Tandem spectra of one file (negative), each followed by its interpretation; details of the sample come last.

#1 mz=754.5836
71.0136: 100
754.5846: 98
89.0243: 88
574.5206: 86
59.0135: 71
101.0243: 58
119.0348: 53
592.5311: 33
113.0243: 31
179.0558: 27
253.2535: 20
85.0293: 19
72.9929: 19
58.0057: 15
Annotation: Composition C43H80NO9-; not identified further. Class: Sphingolipids.
Annotated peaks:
- 754.5846 precursor
- 592.5311 C37H70NO4-
- 574.5206 C37H68NO3-
- 253.2535 C17H33O-
- 179.0558 C6H11O6-
- 119.0348 C4H7O4-
- 113.0243 C5H5O3-
- 101.0243 C4H5O3-
- 89.0243 C3H5O3-
- 85.0293 C4H5O2-
- 72.9929 C2HO3-
- 71.0136 C3H3O2-
- 59.0135 C2H3O2-

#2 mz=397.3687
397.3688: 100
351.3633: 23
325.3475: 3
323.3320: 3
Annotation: Composition C25H49O3-; not identified further. Class: Fatty Acyls.
Annotated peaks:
- 397.3688 precursor
- 351.3633 C24H47O- loss of CH2O2
- 325.3475 C22H45O- loss of C3H4O2
- 323.3320 C22H43O- loss of C3H6O2

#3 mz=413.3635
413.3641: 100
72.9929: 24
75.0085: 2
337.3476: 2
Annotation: Composition C25H49O4-; not identified further.
Annotated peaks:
- 413.3641 precursor
- 337.3476 C23H45O- loss of C2H4O3
- 75.0085 C2H3O3-
- 72.9929 C2HO3-

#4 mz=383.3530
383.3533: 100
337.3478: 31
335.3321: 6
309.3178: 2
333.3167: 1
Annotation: Composition C24H47O3-; not identified further. Class: Fatty Acyls.
Annotated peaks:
- 383.3533 precursor
- 337.3478 C23H45O- loss of CH2O2
- 335.3321 C23H43O- loss of CH4O2
- 333.3167 C23H41O- loss of CH6O2

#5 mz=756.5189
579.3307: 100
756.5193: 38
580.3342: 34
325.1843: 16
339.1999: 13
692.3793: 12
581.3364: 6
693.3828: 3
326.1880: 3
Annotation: Unassigned.

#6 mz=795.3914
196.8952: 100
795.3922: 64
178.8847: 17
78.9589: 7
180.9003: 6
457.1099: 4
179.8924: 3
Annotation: No confident match or formula.

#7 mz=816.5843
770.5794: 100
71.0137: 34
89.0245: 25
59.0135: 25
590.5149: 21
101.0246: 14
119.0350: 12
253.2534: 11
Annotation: Composition C44H82NO12-; not identified further.
Annotated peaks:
- 770.5794 C43H80NO10- loss of CH2O2
- 590.5149 C37H68NO4-
- 253.2534 C17H33O-
- 119.0350 C4H7O4-
- 101.0246 C4H5O3-
- 89.0245 C3H5O3-
- 71.0137 C3H3O2-
- 59.0135 C2H3O2-

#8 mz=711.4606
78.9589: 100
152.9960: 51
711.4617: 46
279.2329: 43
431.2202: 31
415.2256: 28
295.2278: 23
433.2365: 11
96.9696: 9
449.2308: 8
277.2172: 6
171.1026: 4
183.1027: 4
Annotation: Composition C39H68O9P-; not identified further. Class: Glycerophospholipids.
Annotated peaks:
- 711.4617 precursor
- 449.2308 C21H38O8P-
- 433.2365 C21H38O7P-
- 431.2202 C21H36O7P-
- 415.2256 C21H36O6P-
- 295.2278 C18H31O3-
- 279.2329 C18H31O2-
- 277.2172 C18H29O2-
- 171.1026 C9H15O3-
- 152.9960 C3H6O5P-
- 96.9696 H2O4P-
- 78.9589 O3P-

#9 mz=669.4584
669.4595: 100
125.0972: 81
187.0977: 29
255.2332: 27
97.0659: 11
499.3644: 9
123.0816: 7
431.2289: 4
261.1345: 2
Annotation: Composition C37H65O10-; not identified further. Class: Glycerolipids.
Annotated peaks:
- 669.4595 precursor
- 499.3644 C28H51O7-
- 431.2289 C21H35O9-
- 255.2332 C16H31O2-
- 187.0977 C9H15O4-
- 125.0972 C8H13O-
- 123.0816 C8H11O-
- 97.0659 C6H9O-

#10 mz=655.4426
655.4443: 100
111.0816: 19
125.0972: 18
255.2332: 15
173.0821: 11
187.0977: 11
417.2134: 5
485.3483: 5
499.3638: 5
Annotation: Composition C36H63O10-; not identified further. Class: Glycerolipids.
Annotated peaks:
- 655.4443 precursor
- 499.3638 C28H51O7-
- 485.3483 C27H49O7-
- 417.2134 C20H33O9-
- 255.2332 C16H31O2-
- 187.0977 C9H15O4-
- 173.0821 C8H13O4-
- 125.0972 C8H13O-
- 111.0816 C7H11O-

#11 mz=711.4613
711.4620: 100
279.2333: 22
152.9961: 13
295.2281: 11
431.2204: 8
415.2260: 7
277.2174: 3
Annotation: Composition C39H68O9P-; not identified further. Class: Glycerophospholipids.
Annotated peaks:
- 711.4620 precursor
- 431.2204 C21H36O7P-
- 415.2260 C21H36O6P-
- 295.2281 C18H31O3-
- 279.2333 C18H31O2-
- 277.2174 C18H29O2-
- 152.9961 C3H6O5P-

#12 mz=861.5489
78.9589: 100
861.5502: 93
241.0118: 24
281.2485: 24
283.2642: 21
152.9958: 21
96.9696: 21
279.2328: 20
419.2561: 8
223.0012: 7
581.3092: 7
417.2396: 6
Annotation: phosphatidylinositol; PI 36:2; C45H83O13P; [M-H]-.
Annotated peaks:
- 861.5502 precursor
- 581.3092 C27H50O11P-
- 419.2561 C21H40O6P-
- 283.2642 C18H35O2-
- 281.2485 C18H33O2-
- 279.2328 C18H31O2-
- 241.0118 C6H10O8P-
- 223.0012 C6H8O7P-
- 152.9958 C3H6O5P-
- 96.9696 H2O4P-
- 78.9589 O3P-

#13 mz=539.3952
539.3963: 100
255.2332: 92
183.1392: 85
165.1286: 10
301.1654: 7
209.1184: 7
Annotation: Composition C31H55O7-; not identified further. Class: Glycerolipids.
Annotated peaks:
- 539.3963 precursor
- 301.1654 C15H25O6-
- 255.2332 C16H31O2-
- 209.1184 C12H17O3-
- 183.1392 C11H19O2-
- 165.1286 C11H17O-

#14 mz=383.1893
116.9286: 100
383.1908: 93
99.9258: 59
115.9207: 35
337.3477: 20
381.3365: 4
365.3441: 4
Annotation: Not annotated.

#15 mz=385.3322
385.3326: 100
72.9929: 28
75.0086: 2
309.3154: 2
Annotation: Ion C23H45O4-, likely [M-H]- of C23H46O4; structure open. Class: Fatty Acyls.
Structure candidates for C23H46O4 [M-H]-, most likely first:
- CCCCCCCCCCCCCCCCCCCCC(O)C(O)C(=O)O (in silico), p=6%
- CC(C)CCCC(C)CCCC(C)CCCC(C)CCC(O)C(O)C(=O)O (in silico), p=5%
- none of these, p=89%
Annotated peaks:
- 385.3326 precursor
- 309.3154 C21H41O- loss of C2H4O3
- 75.0086 C2H3O3-
- 72.9929 C2HO3-

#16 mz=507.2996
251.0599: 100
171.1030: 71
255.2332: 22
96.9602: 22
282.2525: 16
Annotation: Composition C25H47O8S-; not identified further. Class: Fatty Acyls.
Annotated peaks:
- 255.2332 C16H31O2-
- 251.0599 C9H15O6S-
- 171.1030 C9H15O3-
- 96.9602 HO4S-

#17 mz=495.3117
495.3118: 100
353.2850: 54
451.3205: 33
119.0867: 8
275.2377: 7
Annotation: Ion C31H43O5-, likely [M-H]- of C31H44O5; structure open.
Annotated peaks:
- 495.3118 precursor
- 451.3205 C30H43O3- loss of CO2
- 353.2850 C25H37O-
- 275.2377 C19H31O-
- 119.0867 C9H11-

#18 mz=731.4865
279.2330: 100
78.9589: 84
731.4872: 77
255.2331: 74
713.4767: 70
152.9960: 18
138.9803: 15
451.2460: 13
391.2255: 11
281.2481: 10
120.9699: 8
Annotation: Ion C39H72O10P-, likely [M-H]- of C39H73O10P; structure open. Class: Glycerophospholipids.
Annotated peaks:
- 731.4872 precursor
- 713.4767 C39H70O9P- loss of H2O
- 451.2460 C21H40O8P-
- 391.2255 C19H36O6P-
- 281.2481 C18H33O2-
- 279.2330 C18H31O2-
- 255.2331 C16H31O2-
- 152.9960 C3H6O5P-
- 138.9803 C2H4O5P-
- 120.9699 C2H2O4P-
- 78.9589 O3P-

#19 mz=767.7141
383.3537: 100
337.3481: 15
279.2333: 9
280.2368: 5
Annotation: Composition C48H95O6-; not identified further. Class: Fatty Acyls.
Annotated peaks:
- 383.3537 C24H47O3-
- 337.3481 C23H45O-
- 279.2333 C18H31O2-

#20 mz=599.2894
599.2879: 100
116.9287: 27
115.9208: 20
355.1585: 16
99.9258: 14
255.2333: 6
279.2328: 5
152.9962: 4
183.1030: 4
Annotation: Unassigned.

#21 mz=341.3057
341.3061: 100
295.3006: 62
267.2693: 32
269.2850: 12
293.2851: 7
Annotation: Composition C21H41O3-; not identified further.
Annotated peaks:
- 341.3061 precursor
- 295.3006 C20H39O- loss of CH2O2
- 293.2851 C20H37O- loss of CH4O2
- 269.2850 C18H37O- loss of C3H4O2
- 267.2693 C18H35O- loss of C3H6O2

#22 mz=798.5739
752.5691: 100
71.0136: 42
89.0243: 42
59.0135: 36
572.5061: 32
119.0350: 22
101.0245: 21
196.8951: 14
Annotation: Composition C44H80NO11-; not identified further.
Annotated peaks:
- 752.5691 C43H78NO9- loss of CH2O2
- 572.5061 C37H66NO3-
- 119.0350 C4H7O4-
- 101.0245 C4H5O3-
- 89.0243 C3H5O3-
- 71.0136 C3H3O2-
- 59.0135 C2H3O2-

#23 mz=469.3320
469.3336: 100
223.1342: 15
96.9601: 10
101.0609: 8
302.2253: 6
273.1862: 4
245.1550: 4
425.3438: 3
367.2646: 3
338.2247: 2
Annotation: Ion C30H45O4-, likely [M-H]- of C30H46O4; structure open.
Annotated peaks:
- 469.3336 precursor
- 425.3438 C29H45O2- loss of CO2
- 367.2646 C25H35O2-
- 338.2247 C23H30O2-•
- 302.2253 C20H30O2-•
- 273.1862 C18H25O2-
- 245.1550 C16H21O2-
- 223.1342 C13H19O3-
- 101.0609 C5H9O2-

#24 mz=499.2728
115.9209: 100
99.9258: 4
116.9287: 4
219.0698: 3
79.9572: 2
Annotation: Not annotated.

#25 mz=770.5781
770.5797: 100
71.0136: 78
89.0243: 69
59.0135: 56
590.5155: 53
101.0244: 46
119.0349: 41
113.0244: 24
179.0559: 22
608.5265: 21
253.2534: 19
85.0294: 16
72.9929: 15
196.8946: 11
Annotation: Composition C43H80NO10-; not identified further.
Annotated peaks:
- 770.5797 precursor
- 608.5265 C37H70NO5-
- 590.5155 C37H68NO4-
- 253.2534 C17H33O-
- 179.0559 C6H11O6-
- 119.0349 C4H7O4-
- 113.0244 C5H5O3-
- 101.0244 C4H5O3-
- 89.0243 C3H5O3-
- 85.0294 C4H5O2-
- 72.9929 C2HO3-
- 71.0136 C3H3O2-
- 59.0135 C2H3O2-

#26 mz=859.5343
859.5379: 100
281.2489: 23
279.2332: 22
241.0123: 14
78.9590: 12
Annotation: Ion C45H80O13P-, likely [M-H]- of C45H81O13P; structure open. Class: Glycerophospholipids.
Annotated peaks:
- 859.5379 precursor
- 281.2489 C18H33O2-
- 279.2332 C18H31O2-
- 241.0123 C6H10O8P-
- 78.9590 O3P-

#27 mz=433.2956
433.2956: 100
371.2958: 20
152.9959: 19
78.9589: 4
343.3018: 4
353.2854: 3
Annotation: No confident match or formula.

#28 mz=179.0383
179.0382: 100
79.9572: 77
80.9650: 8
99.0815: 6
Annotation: Ion C6H11O4S-, likely [M-H]- of C6H12O4S; structure open.
Structure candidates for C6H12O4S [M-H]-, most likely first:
- [(E)-hex-1-enyl] hydrogen sulfate, CCCCC=COS(=O)(=O)O, p=14%
- 4-methyl-2-oxopentane-1-sulfonic acid, CC(C)CC(=O)CS(=O)(=O)O, p=4%
- none of these, p=82%
Annotated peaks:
- 179.0382 precursor
- 99.0815 C6H11O- loss of SO3
- 80.9650 HO3S- loss of C6H10O

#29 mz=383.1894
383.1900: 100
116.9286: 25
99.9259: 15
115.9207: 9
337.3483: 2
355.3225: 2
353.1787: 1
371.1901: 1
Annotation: Unassigned.

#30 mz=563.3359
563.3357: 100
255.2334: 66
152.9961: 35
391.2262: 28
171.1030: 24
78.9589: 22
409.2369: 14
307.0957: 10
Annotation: Composition C28H52O9P-; not identified further. Class: Glycerophospholipids.
Annotated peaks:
- 563.3357 precursor
- 409.2369 C19H38O7P-
- 391.2262 C19H36O6P-
- 307.0957 C12H20O7P-
- 255.2334 C16H31O2-
- 171.1030 C9H15O3-
- 152.9961 C3H6O5P-
- 78.9589 O3P-

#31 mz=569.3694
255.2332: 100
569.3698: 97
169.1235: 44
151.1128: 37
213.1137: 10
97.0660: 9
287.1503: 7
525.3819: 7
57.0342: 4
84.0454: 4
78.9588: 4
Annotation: Composition C31H53O9-; not identified further.
Annotated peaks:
- 569.3698 precursor
- 525.3819 C30H53O7- loss of CO2
- 287.1503 C14H23O6-
- 255.2332 C16H31O2-
- 213.1137 C11H17O4-
- 169.1235 C10H17O2-
- 151.1128 C10H15O-
- 97.0660 C6H9O-
- 57.0342 C3H5O-

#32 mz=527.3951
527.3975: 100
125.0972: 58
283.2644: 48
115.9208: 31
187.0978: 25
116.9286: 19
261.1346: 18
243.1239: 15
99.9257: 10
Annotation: Composition C30H55O7-; not identified further. Class: Glycerolipids.
Annotated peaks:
- 527.3975 precursor
- 283.2644 C18H35O2-
- 261.1346 C12H21O6-
- 243.1239 C12H19O5-
- 187.0978 C9H15O4-
- 125.0972 C8H13O-

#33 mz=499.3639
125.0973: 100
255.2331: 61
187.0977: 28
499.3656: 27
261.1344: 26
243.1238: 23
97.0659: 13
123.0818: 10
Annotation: Composition C28H51O7-; not identified further. Class: Glycerolipids.
Annotated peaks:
- 499.3656 precursor
- 261.1344 C12H21O6-
- 255.2331 C16H31O2-
- 243.1238 C12H19O5-
- 187.0977 C9H15O4-
- 125.0973 C8H13O-
- 123.0818 C8H11O-
- 97.0659 C6H9O-
